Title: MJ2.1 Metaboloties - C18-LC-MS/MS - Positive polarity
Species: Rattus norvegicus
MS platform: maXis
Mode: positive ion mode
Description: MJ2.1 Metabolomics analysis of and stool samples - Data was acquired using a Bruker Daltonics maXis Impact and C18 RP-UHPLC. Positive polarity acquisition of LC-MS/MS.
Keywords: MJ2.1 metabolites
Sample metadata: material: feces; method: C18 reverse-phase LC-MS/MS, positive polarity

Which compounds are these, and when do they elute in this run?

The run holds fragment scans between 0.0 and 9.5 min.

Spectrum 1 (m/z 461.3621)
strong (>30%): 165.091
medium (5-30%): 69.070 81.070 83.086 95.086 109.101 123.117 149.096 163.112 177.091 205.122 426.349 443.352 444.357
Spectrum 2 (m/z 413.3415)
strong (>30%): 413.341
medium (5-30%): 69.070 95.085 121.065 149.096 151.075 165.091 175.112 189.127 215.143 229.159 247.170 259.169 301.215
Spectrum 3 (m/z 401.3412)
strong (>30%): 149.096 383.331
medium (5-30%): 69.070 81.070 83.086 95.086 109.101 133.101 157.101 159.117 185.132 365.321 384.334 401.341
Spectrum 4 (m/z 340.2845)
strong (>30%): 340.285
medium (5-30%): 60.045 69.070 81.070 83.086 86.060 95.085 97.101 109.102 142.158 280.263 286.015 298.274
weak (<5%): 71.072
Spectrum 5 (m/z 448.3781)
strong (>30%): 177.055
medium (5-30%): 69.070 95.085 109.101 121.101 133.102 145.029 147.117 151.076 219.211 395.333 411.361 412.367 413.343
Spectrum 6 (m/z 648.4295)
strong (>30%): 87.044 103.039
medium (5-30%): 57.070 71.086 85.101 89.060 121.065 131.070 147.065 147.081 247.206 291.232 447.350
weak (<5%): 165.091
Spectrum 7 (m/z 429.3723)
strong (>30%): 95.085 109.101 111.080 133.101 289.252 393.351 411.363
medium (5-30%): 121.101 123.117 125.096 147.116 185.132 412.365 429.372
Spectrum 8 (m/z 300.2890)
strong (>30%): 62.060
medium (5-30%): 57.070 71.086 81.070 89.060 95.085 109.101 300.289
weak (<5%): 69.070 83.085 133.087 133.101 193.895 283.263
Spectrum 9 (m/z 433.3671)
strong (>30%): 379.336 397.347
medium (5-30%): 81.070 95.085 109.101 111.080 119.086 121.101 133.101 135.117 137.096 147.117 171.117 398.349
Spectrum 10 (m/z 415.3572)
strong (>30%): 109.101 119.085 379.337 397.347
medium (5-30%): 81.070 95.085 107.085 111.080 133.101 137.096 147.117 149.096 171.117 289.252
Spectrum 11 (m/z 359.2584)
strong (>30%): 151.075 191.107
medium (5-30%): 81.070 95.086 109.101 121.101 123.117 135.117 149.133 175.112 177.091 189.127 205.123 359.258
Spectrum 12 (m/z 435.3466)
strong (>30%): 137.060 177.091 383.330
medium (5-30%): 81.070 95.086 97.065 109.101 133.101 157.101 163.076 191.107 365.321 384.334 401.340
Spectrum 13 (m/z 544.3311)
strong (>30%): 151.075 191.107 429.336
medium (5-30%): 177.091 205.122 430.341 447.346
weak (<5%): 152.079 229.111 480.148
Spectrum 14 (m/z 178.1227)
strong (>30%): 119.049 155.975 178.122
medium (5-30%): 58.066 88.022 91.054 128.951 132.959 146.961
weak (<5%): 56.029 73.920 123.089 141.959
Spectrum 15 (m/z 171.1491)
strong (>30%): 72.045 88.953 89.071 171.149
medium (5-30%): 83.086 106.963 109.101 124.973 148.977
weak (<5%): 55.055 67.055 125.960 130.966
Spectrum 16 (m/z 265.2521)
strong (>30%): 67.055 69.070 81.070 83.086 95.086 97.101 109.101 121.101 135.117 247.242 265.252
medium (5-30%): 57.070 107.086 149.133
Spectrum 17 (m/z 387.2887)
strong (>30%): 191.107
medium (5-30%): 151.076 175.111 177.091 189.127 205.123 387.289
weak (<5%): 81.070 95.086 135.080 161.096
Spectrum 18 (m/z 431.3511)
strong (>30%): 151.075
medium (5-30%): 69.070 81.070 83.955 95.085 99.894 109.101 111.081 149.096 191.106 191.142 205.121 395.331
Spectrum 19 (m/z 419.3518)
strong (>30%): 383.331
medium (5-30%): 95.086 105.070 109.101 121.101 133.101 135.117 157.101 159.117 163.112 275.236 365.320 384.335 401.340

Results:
1 (461.3621): The ion is C29H49O4+. Likely class: Prenol lipids. Retention 6.99 min.
Annotated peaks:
m/z 69.070 C5H9+
m/z 81.070 C6H9+
m/z 83.086 C6H11+
m/z 95.086 C7H11+
m/z 109.101 C8H13+
m/z 123.117 C9H15+
m/z 149.096 C10H13O+
m/z 163.112 C11H15O+
m/z 165.091 C10H13O2+
m/z 177.091 C11H13O2+
m/z 205.122 C13H17O2+
m/z 443.352 C29H47O3+ loss of H2O
2 (413.3415): The ion is C28H45O2+. Retention 7.60 min.
Annotated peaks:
m/z 69.070 C5H9+
m/z 95.085 C7H11+
m/z 121.065 C8H9O+
m/z 149.096 C10H13O+
m/z 151.075 C9H11O2+
m/z 165.091 C10H13O2+
m/z 175.112 C12H15O+
m/z 189.127 C13H17O+
m/z 215.143 C15H19O+
m/z 229.159 C16H21O+
m/z 247.170 C16H23O2+
m/z 259.169 C17H23O2+
m/z 301.215 C20H29O2+
m/z 413.341 C28H45O2+ precursor
3 (401.3412): The ion is C27H45O2+. Retention 6.82 min.
Annotated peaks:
m/z 69.070 C5H9+
m/z 81.070 C6H9+
m/z 83.086 C6H11+
m/z 95.086 C7H11+
m/z 109.101 C8H13+
m/z 133.101 C10H13+
m/z 149.096 C10H13O+
m/z 157.101 C12H13+
m/z 159.117 C12H15+
m/z 185.132 C14H17+
m/z 365.321 C27H41+ loss of 2 H2O
m/z 383.331 C27H43O+ loss of H2O
m/z 401.341 C27H45O2+ precursor
4 (340.2845): The ion is C20H38NO3+. Retention 7.09 min.
Annotated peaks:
m/z 60.045 C2H6NO+
m/z 69.070 C5H9+
m/z 81.070 C6H9+
m/z 83.086 C6H11+
m/z 86.060 C4H8NO+
m/z 95.085 C7H11+
m/z 97.101 C7H13+
m/z 109.102 C8H13+
m/z 142.158 C9H20N+
m/z 280.263 C18H34NO+ loss of C2H4O2
m/z 298.274 C18H36NO2+ loss of C2H2O
m/z 340.285 C20H38NO3+ precursor
5 (448.3781): The ion is C28H50NO3+. Retention 7.36 min.
Annotated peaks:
m/z 69.070 C5H9+
m/z 95.085 C7H11+
m/z 109.101 C8H13+
m/z 121.101 C9H13+
m/z 133.102 C10H13+
m/z 145.029 C9H5O2+
m/z 147.117 C11H15+
m/z 151.076 C9H11O2+
m/z 177.055 C10H9O3+
m/z 219.211 C16H27+
m/z 395.333 C28H43O+ loss of 2 H2O + NH3
m/z 413.343 C28H45O2+ loss of H2O + NH3
6 (648.4295): Level 3: related to the [M+NH4]+ ion of Nonoxynol-9, CCCCCCCCCc1ccc(OCCOCCOCCOCCOCCOCCOCCOCCOCCO)cc1, with +O -H2 (+13.9793 Da). 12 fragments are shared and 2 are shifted. Ion C33H62NO11+, neutral C33H58O11. The link is tentative. Retention 6.74 min.
Annotated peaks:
m/z 57.070 C4H9+
m/z 71.086 C5H11+
m/z 85.101 C6H13+
m/z 87.044 C4H7O2+
m/z 89.060 C4H9O2+
m/z 103.039 C4H7O3+
m/z 121.065 C8H9O+
m/z 131.070 C6H11O3+
m/z 147.065 C6H11O4+
m/z 147.081 C10H11O+
m/z 165.091 C10H13O2+
m/z 247.206 C17H27O+
m/z 291.232 C19H31O2+
7 (429.3723): The ion is C29H49O2+. Likely class: Steroids and steroid derivatives. Retention 7.58 min.
Annotated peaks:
m/z 95.085 C7H11+
m/z 109.101 C8H13+
m/z 111.080 C7H11O+
m/z 121.101 C9H13+
m/z 123.117 C9H15+
m/z 125.096 C8H13O+
m/z 133.101 C10H13+
m/z 147.116 C11H15+
m/z 185.132 C14H17+
m/z 289.252 C20H33O+
m/z 393.351 C29H45+ loss of 2 H2O
m/z 411.363 C29H47O+ loss of H2O
m/z 429.372 C29H49O2+ precursor
8 (300.2890): Putatively Palmitoylethanolamide (C18H37NO2, [M+H]+): C(CC)CCCCCCCCCCCCC(=O)NCCO Lipid shorthand: NAE 16:0. Branching and double-bond position are not determined by this spectrum. Belongs to Carboximidic acids and derivatives. Retention 7.16 min.
Annotated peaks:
m/z 57.070 C4H9+
m/z 62.060 C2H8NO+
m/z 69.070 C5H9+
m/z 71.086 C5H11+
m/z 81.070 C6H9+
m/z 83.085 C6H11+
m/z 95.085 C7H11+
m/z 109.101 C8H13+
m/z 283.263 C18H35O2+ loss of NH3
m/z 300.289 C18H38NO2+ precursor
9 (433.3671): Ion C28H49O3+, likely [M+H]+ of C28H48O3; structure open. Likely class: Steroids and steroid derivatives. Retention 7.26 min.
Annotated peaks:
m/z 81.070 C6H9+
m/z 95.085 C7H11+
m/z 109.101 C8H13+
m/z 111.080 C7H11O+
m/z 119.086 C9H11+
m/z 121.101 C9H13+
m/z 133.101 C10H13+
m/z 135.117 C10H15+
m/z 137.096 C9H13O+
m/z 147.117 C11H15+
m/z 171.117 C13H15+
m/z 379.336 C28H43+ loss of 3 H2O
m/z 397.347 C28H45O+ loss of 2 H2O
10 (415.3572): Ion C28H47O2+, likely [M+H]+ of C28H46O2; structure open. Likely class: Steroids and steroid derivatives. Retention 7.23 min.
Annotated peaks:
m/z 81.070 C6H9+
m/z 95.085 C7H11+
m/z 107.085 C8H11+
m/z 109.101 C8H13+
m/z 111.080 C7H11O+
m/z 119.085 C9H11+
m/z 133.101 C10H13+
m/z 137.096 C9H13O+
m/z 147.117 C11H15+
m/z 149.096 C10H13O+
m/z 171.117 C13H15+
m/z 289.252 C20H33O+
m/z 379.337 C28H43+ loss of 2 H2O
m/z 397.347 C28H45O+ loss of H2O
11 (359.2584): The ion is C23H35O3+. Retention 6.71 min.
Annotated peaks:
m/z 81.070 C6H9+
m/z 95.086 C7H11+
m/z 109.101 C8H13+
m/z 121.101 C9H13+
m/z 123.117 C9H15+
m/z 135.117 C10H15+
m/z 149.133 C11H17+
m/z 151.075 C9H11O2+
m/z 175.112 C12H15O+
m/z 177.091 C11H13O2+
m/z 189.127 C13H17O+
m/z 191.107 C12H15O2+
m/z 205.123 C13H17O2+
m/z 359.258 C23H35O3+ precursor
12 (435.3466): The ion is C27H47O4+. Likely class: Steroids and steroid derivatives. Retention 7.09 min.
Annotated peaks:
m/z 81.070 C6H9+
m/z 95.086 C7H11+
m/z 97.065 C6H9O+
m/z 109.101 C8H13+
m/z 133.101 C10H13+
m/z 137.060 C8H9O2+
m/z 157.101 C12H13+
m/z 163.076 C10H11O2+
m/z 177.091 C11H13O2+
m/z 191.107 C12H15O2+
Ranked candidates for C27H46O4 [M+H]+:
astropectenol B, CC(C)CCCC(C)C1CC2(O)OOC3CC4CC(O)CCC4(C)C4CCC1(C)C2C34: 7%
CC(C)(O)CCCC(C)(OO)C1CCC2C3CC=C4CC(O)CCC4(C)C3CCC21C: 4%
other: 89%
13 (544.3311): Ion C28H50NO7S+, likely [M+NH4]+ of C28H46O7S; structure open. Likely class: Prenol lipids. Retention 7.15 min.
Annotated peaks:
m/z 151.075 C9H11O2+
m/z 177.091 C11H13O2+
m/z 191.107 C12H15O2+
m/z 205.122 C13H17O2+
m/z 447.346 C28H47O4+ loss of H3NO3S
Ranked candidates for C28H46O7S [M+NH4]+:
Cc1c(OS(=O)(=O)O)cc2c(c1C)OC(C)(CCCC(C)CCCC(C)CCCC(C)C(=O)O)CC2 (in silico): 20%
Cc1c(OS(=O)(=O)O)cc2c(c1C)OC(C)(CCCCC(C)CCC(C)CCCC(C)C(=O)O)CC2: 3%
other: 77%
14 (178.1227): The ion is C11H16NO+. Retention 6.79 min.
Annotated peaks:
m/z 58.066 C3H8N+
m/z 91.054 C7H7+ loss of C4H9NO
m/z 119.049 C8H7O+ loss of C3H9N
m/z 178.122 C11H16NO+ precursor
Ranked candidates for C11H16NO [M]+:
trimethyl(phenacyl)azanium, C[N+](C)(C)CC(=O)c1ccccc1: 23%
(3-formylphenyl)methyl-trimethylazanium, C[N+](C)(C)Cc1cccc(C=O)c1: 18%
(2-formylphenyl)methyl-trimethylazanium, C[N+](C)(C)Cc1ccccc1C=O: 17%
(4-formylphenyl)methyl-trimethylazanium, C[N+](C)(C)Cc1ccc(C=O)cc1: 4%
other: 38%
15 (171.1491): The ion is C9H19N2O+. Retention 7.07 min.
Annotated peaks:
m/z 72.045 C3H6NO+ loss of C6H13N
m/z 83.086 C6H11+ loss of C3H8N2O
m/z 89.071 C3H9N2O+ loss of C6H10
m/z 109.101 C8H13+ loss of CH6N2O
m/z 171.149 C9H19N2O+ precursor
Ranked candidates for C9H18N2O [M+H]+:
3-Cyclohexyl-1,1-dimethylurea, CN(C)C(=O)NC1CCCCC1: 37%
other: 63%
16 (265.2521): C18H34O2, seen as [M+H-H2O]+: FA 18:1. The chain is known only by its carbons and double bonds. Compound class: fatty acid. Retention 6.83 min.
Annotated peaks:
m/z 57.070 C4H9+
m/z 67.055 C5H7+
m/z 69.070 C5H9+
m/z 81.070 C6H9+
m/z 83.086 C6H11+
m/z 95.086 C7H11+
m/z 97.101 C7H13+
m/z 107.086 C8H11+
m/z 109.101 C8H13+
m/z 121.101 C9H13+
m/z 135.117 C10H15+
m/z 149.133 C11H17+
m/z 247.242 C18H31+ loss of H2O
m/z 265.252 C18H33O+ precursor
17 (387.2887): Tentative composition C25H39O3+. Retention 7.26 min.
Annotated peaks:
m/z 151.076 C9H11O2+
m/z 161.096 C11H13O+
m/z 175.111 C12H15O+
m/z 177.091 C11H13O2+
m/z 189.127 C13H17O+
m/z 191.107 C12H15O2+
m/z 205.123 C13H17O2+
m/z 387.289 C25H39O3+ precursor
18 (431.3511): Tentative composition C28H47O3+. Likely class: Prenol lipids. Retention 6.79 min.
Annotated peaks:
m/z 69.070 C5H9+
m/z 81.070 C6H9+
m/z 95.085 C7H11+
m/z 109.101 C8H13+
m/z 111.081 C7H11O+
m/z 149.096 C10H13O+
m/z 151.075 C9H11O2+
m/z 191.106 C12H15O2+
m/z 191.142 C13H19O+
m/z 205.121 C13H17O2+
m/z 395.331 C28H43O+ loss of 2 H2O
19 (419.3518): Ion C27H47O3+, likely [M+H]+ of C27H46O3; structure open. Likely class: Steroids and steroid derivatives. Retention 6.85 min.
Annotated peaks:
m/z 95.086 C7H11+
m/z 105.070 C8H9+
m/z 109.101 C8H13+
m/z 121.101 C9H13+
m/z 133.101 C10H13+
m/z 135.117 C10H15+
m/z 157.101 C12H13+
m/z 159.117 C12H15+
m/z 163.112 C11H15O+
m/z 275.236 C19H31O+
m/z 365.320 C27H41+ loss of 3 H2O
m/z 383.331 C27H43O+ loss of 2 H2O
m/z 401.340 C27H45O2+ loss of H2O
